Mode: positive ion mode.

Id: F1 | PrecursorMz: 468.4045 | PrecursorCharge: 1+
peak 50.0440 I=5
peak 94.0651 I=9 "C6H8N+"
peak 126.0915 I=8 "C7H12NO+"
peak 138.0914 I=53 "C8H12NO+"
peak 156.1020 I=8 "C8H14NO2+"
peak 450.3941 I=100 "C28H52NO3+ (loss of H2O)"
peak 468.4044 I=11 "C28H54NO4+ precursor"
Interpretation: Best ion formula, uncertain: C28H54NO4+.

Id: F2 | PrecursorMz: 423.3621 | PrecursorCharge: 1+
peak 69.0699 I=30 "C5H9+"
peak 81.0699 I=39 "C6H9+"
peak 95.0855 I=36 "C7H11+"
peak 107.0856 I=30 "C8H11+"
peak 109.1013 I=32 "C8H13+"
peak 423.3623 I=100 "C30H47O+ precursor"
Interpretation: The ion is C30H47O+. Class: Steroids and steroid derivatives.

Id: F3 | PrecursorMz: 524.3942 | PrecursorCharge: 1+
peak 57.0699 I=48 "C4H9+"
peak 59.0491 I=100 "C3H7O+"
peak 71.0855 I=43 "C5H11+"
peak 81.0698 I=31 "C6H9+"
peak 85.1011 I=28 "C6H13+"
peak 95.0855 I=46 "C7H11+"
peak 507.3673 I=32 "C30H51O6+ (loss of NH3)"
Interpretation: Best ion formula, uncertain: C30H54NO6+.

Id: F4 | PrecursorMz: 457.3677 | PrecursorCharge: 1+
peak 95.0855 I=13 "C7H11+"
peak 109.1012 I=23 "C8H13+"
peak 421.3474 I=15 "C30H45O+ (loss of 2 H2O)"
peak 439.3568 I=33 "C30H47O2+ (loss of H2O)"
peak 457.3680 I=100 "C30H49O3+ precursor"
Interpretation: The ion is C30H49O3+.
Ranked candidates for C30H48O3 [M+H]+: Lucidadiol, CC(=CCCC(C)C1CCC2(C)C3=C(CCC12C)C1(C)CCC(O)C(C)(C)C1CC3=O)CO (11%); CC(C)=CCCC(C)(O)C1CCC2(C)C3CC=C4C(CCC(O)C4(C)C)C3(C)C(=O)CC12C (6%); something else (83%)

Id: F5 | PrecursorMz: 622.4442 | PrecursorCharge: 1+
peak 86.0965 I=7 "C5H12N+"
peak 94.0651 I=8 "C6H8N+"
peak 138.0915 I=10 "C8H12NO+"
peak 184.0735 I=100 "C5H15NO4P+"
peak 320.2227 I=5 "C19H30NO3+"
peak 422.3628 I=16 "C26H48NO3+"
peak 504.4035 I=4 "C31H54NO4+ (loss of CH11O4P)"
peak 550.4630 I=8
peak 568.4714 I=4
peak 586.4827 I=12
peak 604.4933 I=44
peak 622.4377 I=64 "C32H65NO8P+ precursor"
Interpretation: Fragments are those of a phosphatidylcholine. Mass fits PC 24:0, C32H64NO8P, as [M+H]+. Only the total of carbons and double bonds is known.

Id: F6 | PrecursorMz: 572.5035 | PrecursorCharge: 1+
peak 81.0699 I=8 "C6H9+"
peak 82.0651 I=9 "C5H8N+"
peak 93.0699 I=4 "C7H9+"
peak 94.0651 I=13 "C6H8N+"
peak 95.0855 I=4 "C7H11+"
peak 109.0648 I=3 "C7H9O+"
peak 174.1277 I=2 "C12H16N+"
peak 179.1431 I=8 "C12H19O+"
peak 253.1950 I=3 "C19H25+"
peak 270.2218 I=2 "C19H28N+"
peak 271.2056 I=6 "C19H27O+"
peak 276.2322 I=3 "C18H30NO+"
peak 284.2949 I=7 "C18H38NO+"
peak 288.2321 I=19 "C19H30NO+"
peak 289.2148 I=4
peak 306.2428 I=9 "C19H32NO2+"
peak 554.4929 I=20 "C37H64NO2+ (loss of H2O)"
peak 572.5039 I=100 "C37H66NO3+ precursor"
Interpretation: Best ion formula, uncertain: C37H66NO3+.

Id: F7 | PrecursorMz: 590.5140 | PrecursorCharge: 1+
peak 81.0699 I=8 "C6H9+"
peak 82.0651 I=9 "C5H8N+"
peak 94.0651 I=12 "C6H8N+"
peak 288.2322 I=18 "C19H30NO+"
peak 306.2429 I=7 "C19H32NO2+"
peak 554.4931 I=21 "C37H64NO2+ (loss of 2 H2O)"
peak 572.5037 I=100 "C37H66NO3+ (loss of H2O)"
peak 573.5070 I=7
peak 590.5106 I=8 "C37H68NO4+ precursor"
Interpretation: The ion is C37H68NO4+.

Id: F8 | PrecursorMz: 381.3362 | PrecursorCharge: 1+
peak 67.0543 I=12 "C5H7+"
peak 81.0699 I=23 "C6H9+"
peak 95.0856 I=24 "C7H11+"
peak 109.1012 I=14 "C8H13+"
peak 123.1170 I=10 "C9H15+"
peak 363.3259 I=100 "C24H43O2+ (loss of H2O)"
Interpretation: The ion is C24H45O3+.

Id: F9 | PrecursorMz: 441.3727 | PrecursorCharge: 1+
peak 69.0699 I=68 "C5H9+"
peak 81.0698 I=100 "C6H9+"
peak 93.0698 I=60 "C7H9+"
peak 95.0854 I=86 "C7H11+"
peak 105.0699 I=36 "C8H9+"
peak 107.0855 I=65 "C8H11+"
peak 109.1011 I=67 "C8H13+"
peak 119.0855 I=40 "C9H11+"
peak 121.1011 I=44 "C9H13+"
peak 133.1010 I=33 "C10H13+"
peak 135.1167 I=33 "C10H15+"
peak 147.1170 I=33 "C11H15+"
peak 423.3619 I=42 "C30H47O+ (loss of H2O)"
peak 441.3742 I=83 "C30H49O2+ precursor"
Interpretation: The ion is C30H49O2+.

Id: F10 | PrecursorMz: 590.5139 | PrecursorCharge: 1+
peak 67.0542 I=26 "C5H7+"
peak 81.0699 I=67 "C6H9+"
peak 82.0651 I=76 "C5H8N+"
peak 91.0542 I=19 "C7H7+"
peak 93.0699 I=19 "C7H9+"
peak 94.0651 I=100 "C6H8N+"
peak 95.0855 I=32 "C7H11+"
peak 174.1277 I=21 "C12H16N+"
peak 288.2322 I=51 "C19H30NO+"
peak 554.4933 I=32 "C37H64NO2+ (loss of 2 H2O)"
peak 572.5037 I=71 "C37H66NO3+ (loss of H2O)"
Interpretation: Best ion formula, uncertain: C37H68NO4+.

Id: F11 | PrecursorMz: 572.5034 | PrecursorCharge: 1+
peak 81.0699 I=6 "C6H9+"
peak 82.0651 I=7 "C5H8N+"
peak 93.0699 I=3 "C7H9+"
peak 94.0651 I=10 "C6H8N+"
peak 95.0855 I=4 "C7H11+"
peak 109.0648 I=2 "C7H9O+"
peak 179.1430 I=6 "C12H19O+"
peak 253.1952 I=2 "C19H25+"
peak 270.2216 I=2 "C19H28N+"
peak 271.2054 I=5 "C19H27O+"
peak 276.2321 I=3 "C18H30NO+"
peak 284.2948 I=5 "C18H38NO+"
peak 288.2322 I=15 "C19H30NO+"
peak 289.2151 I=3
peak 306.2428 I=7 "C19H32NO2+"
peak 376.3575 I=2 "C25H46NO+ (loss of C12H20O2)"
peak 554.4929 I=18 "C37H64NO2+ (loss of H2O)"
peak 572.5037 I=100 "C37H66NO3+ precursor"
Interpretation: Best ion formula, uncertain: C37H66NO3+.

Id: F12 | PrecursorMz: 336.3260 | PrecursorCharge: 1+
peak 69.0699 I=10 "C5H9+"
peak 81.0699 I=10 "C6H9+"
peak 83.0856 I=10 "C6H11+"
peak 95.0854 I=14 "C7H11+"
peak 301.2894 I=12 "C22H37+ (loss of H2O + NH3)"
peak 319.2997 I=41 "C22H39O+ (loss of NH3)"
peak 336.3263 I=100 "C22H42NO+ precursor"
Interpretation: The ion is C22H42NO+.

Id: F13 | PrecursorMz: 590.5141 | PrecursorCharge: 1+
peak 81.0699 I=6 "C6H9+"
peak 82.0651 I=8 "C5H8N+"
peak 94.0651 I=11 "C6H8N+"
peak 95.0855 I=4
peak 174.1278 I=4 "C12H16N+"
peak 179.1430 I=4 "C12H19O+"
peak 271.2054 I=5 "C19H27O+"
peak 284.2946 I=6 "C18H38NO+"
peak 288.2322 I=16 "C19H30NO+"
peak 306.2432 I=5 "C19H32NO2+"
peak 554.4929 I=19 "C37H64NO2+ (loss of 2 H2O)"
peak 572.5034 I=100 "C37H66NO3+ (loss of H2O)"
peak 573.5060 I=8
peak 590.5228 I=10
Interpretation: The ion is C37H68NO4+.

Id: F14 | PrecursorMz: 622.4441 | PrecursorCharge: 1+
peak 86.0964 I=7 "C5H12N+"
peak 124.9998 I=3
peak 138.0913 I=4
peak 184.0733 I=100 "C5H15NO4P+"
peak 422.3622 I=4 "C26H48NO3+"
peak 604.4929 I=6
peak 622.4426 I=53 "C32H65NO8P+ precursor"
Interpretation: PC 24:0, C32H64NO8P, [M+H]+; phosphatidylcholine by its class-specific fragments. Only the total of carbons and double bonds is known.

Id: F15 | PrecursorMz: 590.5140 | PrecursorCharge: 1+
peak 288.2323 I=16 "C19H30NO+"
peak 554.4921 I=18 "C37H64NO2+ (loss of 2 H2O)"
peak 572.5040 I=100 "C37H66NO3+ (loss of H2O)"
Interpretation: Likely formula C37H67NO4 ([M+H]+, ion C37H68NO4+).

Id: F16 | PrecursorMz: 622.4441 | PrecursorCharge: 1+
peak 86.0964 I=7 "C5H12N+"
peak 94.0652 I=2
peak 124.9998 I=2
peak 138.0915 I=2
peak 184.0734 I=100 "C5H15NO4P+"
peak 422.3634 I=3
peak 550.4629 I=2
peak 586.4860 I=2
peak 604.4937 I=8
peak 622.4426 I=72 "C32H65NO8P+ precursor"
Interpretation: Fragments are those of a phosphatidylcholine. Mass fits PC 24:0, C32H64NO8P, as [M+H]+.

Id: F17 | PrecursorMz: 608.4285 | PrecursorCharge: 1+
peak 72.0808 I=42 "C4H10N+"
peak 95.0855 I=15 "C7H11+"
peak 170.0576 I=21 "C4H13NO4P+"
peak 439.3778 I=100 "C27H51O4+ (loss of C4H12NO4P)"
Interpretation: Likely formula C31H62NO8P ([M+H]+, ion C31H63NO8P+). Class: Glycerophospholipids.
Ranked candidates for C31H62NO8P [M+H]+: CCCCCCCCCCCC(=O)OCC(COP(=O)(O)OCCN(C)C)OC(=O)CCCCCCCCCCC (30%); something else (70%)

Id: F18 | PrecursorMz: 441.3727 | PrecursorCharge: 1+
peak 81.0698 I=87 "C6H9+"
peak 93.0698 I=52 "C7H9+"
peak 95.0854 I=67 "C7H11+"
peak 107.0855 I=61 "C8H11+"
peak 109.1011 I=72 "C8H13+"
peak 423.3635 I=65
peak 441.3736 I=100 "C30H49O2+ precursor"
Interpretation: The ion is C30H49O2+.

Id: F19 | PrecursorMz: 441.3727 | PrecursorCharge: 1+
peak 69.0699 I=42 "C5H9+"
peak 81.0699 I=76 "C6H9+"
peak 93.0699 I=45 "C7H9+"
peak 95.0855 I=70 "C7H11+"
peak 105.0700 I=36 "C8H9+"
peak 107.0855 I=55 "C8H11+"
peak 109.1012 I=63 "C8H13+"
peak 119.0854 I=37 "C9H11+"
peak 121.1012 I=37 "C9H13+"
peak 133.1012 I=28 "C10H13+"
peak 135.1169 I=34 "C10H15+"
peak 147.1169 I=27 "C11H15+"
peak 159.1167 I=29 "C12H15+"
peak 423.3619 I=54 "C30H47O+ (loss of H2O)"
peak 441.3726 I=100 "C30H49O2+ precursor"
Interpretation: The ion is C30H49O2+. Class: Prenol lipids.

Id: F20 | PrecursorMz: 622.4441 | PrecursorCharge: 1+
peak 82.0651 I=4
peak 86.0965 I=6 "C5H12N+"
peak 94.0652 I=6 "C6H8N+"
peak 184.0735 I=100 "C5H15NO4P+"
peak 206.1181 I=4 "C12H16NO2+"
peak 302.2115 I=5 "C19H28NO2+"
peak 320.2216 I=5 "C19H30NO3+"
peak 490.3887 I=10 "C30H52NO4+ (loss of C2H13O4P)"
peak 568.4717 I=6
peak 586.4830 I=17
peak 604.4933 I=40
peak 622.4371 I=64 "C32H65NO8P+ precursor"
Interpretation: Level 3: PC 24:0 | C32H64NO8P | [M+H]+.

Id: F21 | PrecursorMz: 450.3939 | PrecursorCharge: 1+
peak 50.0440 I=5
peak 57.0699 I=1
peak 81.0699 I=2
peak 82.0651 I=5 "C5H8N+"
peak 83.0855 I=1
peak 93.0699 I=2
peak 94.0651 I=9 "C6H8N+"
peak 98.0964 I=2
peak 108.0808 I=1
peak 120.0808 I=2
peak 126.0914 I=11 "C7H12NO+"
peak 138.0914 I=57 "C8H12NO+"
peak 156.1020 I=11 "C8H14NO2+"
peak 312.3259 I=1
peak 420.3835 I=2
peak 432.3835 I=4 "C28H50NO2+ (loss of H2O)"
peak 450.3943 I=100 "C28H52NO3+ precursor"
Interpretation: The ion is C28H52NO3+. Another ion of the same compound would help confirm this.

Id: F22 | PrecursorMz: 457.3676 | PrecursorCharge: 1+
peak 69.0699 I=52 "C5H9+"
peak 81.0698 I=100 "C6H9+"
peak 93.0699 I=55 "C7H9+"
peak 95.0855 I=73 "C7H11+"
peak 107.0854 I=63 "C8H11+"
peak 109.1012 I=65 "C8H13+"
Interpretation: The ion is C30H49O3+.

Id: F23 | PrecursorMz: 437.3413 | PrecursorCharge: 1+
peak 95.0856 I=9 "C7H11+"
peak 109.1013 I=10 "C8H13+"
peak 419.3311 I=19 "C30H43O+ (loss of H2O)"
peak 437.3425 I=100 "C30H45O2+ precursor"
Interpretation: The ion is C30H45O2+.

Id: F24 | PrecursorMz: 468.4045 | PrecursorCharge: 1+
peak 94.0651 I=11 "C6H8N+"
peak 126.0914 I=11 "C7H12NO+"
peak 138.0914 I=60 "C8H12NO+"
peak 156.1019 I=9 "C8H14NO2+"
peak 450.3941 I=100 "C28H52NO3+ (loss of H2O)"
peak 468.4058 I=13 "C28H54NO4+ precursor"
Interpretation: Best ion formula, uncertain: C28H54NO4+.

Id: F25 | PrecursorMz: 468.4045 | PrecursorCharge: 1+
peak 50.0440 I=5
peak 82.0652 I=4 "C5H8N+"
peak 94.0652 I=7 "C6H8N+"
peak 126.0914 I=10 "C7H12NO+"
peak 138.0914 I=51 "C8H12NO+"
peak 156.1021 I=9 "C8H14NO2+"
peak 420.3803 I=2
peak 432.3837 I=4 "C28H50NO2+ (loss of 2 H2O)"
peak 450.3940 I=100 "C28H52NO3+ (loss of H2O)"
peak 451.4002 I=5
peak 468.4067 I=8 "C28H54NO4+ precursor"
Interpretation: Best ion formula, uncertain: C28H54NO4+.

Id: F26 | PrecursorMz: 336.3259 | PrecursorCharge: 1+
peak 55.0542 I=77 "C4H7+"
peak 69.0699 I=97 "C5H9+"
peak 81.0699 I=85 "C6H9+"
peak 83.0855 I=73 "C6H11+"
peak 95.0855 I=77 "C7H11+"
peak 319.2994 I=89 "C22H39O+ (loss of NH3)"
peak 336.3257 I=100 "C22H42NO+ precursor"
Interpretation: The ion is C22H42NO+.

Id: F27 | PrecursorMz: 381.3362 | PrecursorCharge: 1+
peak 67.0543 I=13 "C5H7+"
peak 81.0699 I=22 "C6H9+"
peak 95.0855 I=24 "C7H11+"
peak 109.1012 I=14 "C8H13+"
peak 363.3259 I=100 "C24H43O2+ (loss of H2O)"
Interpretation: The ion is C24H45O3+.

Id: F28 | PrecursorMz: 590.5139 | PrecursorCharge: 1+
peak 81.0698 I=59 "C6H9+"
peak 82.0651 I=71 "C5H8N+"
peak 94.0652 I=100 "C6H8N+"
peak 288.2318 I=48 "C19H30NO+"
peak 572.5046 I=78 "C37H66NO3+ (loss of H2O)"
Interpretation: The ion is C37H68NO4+.

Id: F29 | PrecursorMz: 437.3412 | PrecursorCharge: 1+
peak 69.0699 I=56 "C5H9+"
peak 81.0698 I=77 "C6H9+"
peak 93.0698 I=44 "C7H9+"
peak 95.0854 I=59 "C7H11+"
peak 107.0855 I=46 "C8H11+"
peak 109.1012 I=49 "C8H13+"
peak 149.0962 I=68 "C10H13O+"
peak 437.3428 I=100 "C30H45O2+ precursor"
Interpretation: The ion is C30H45O2+.
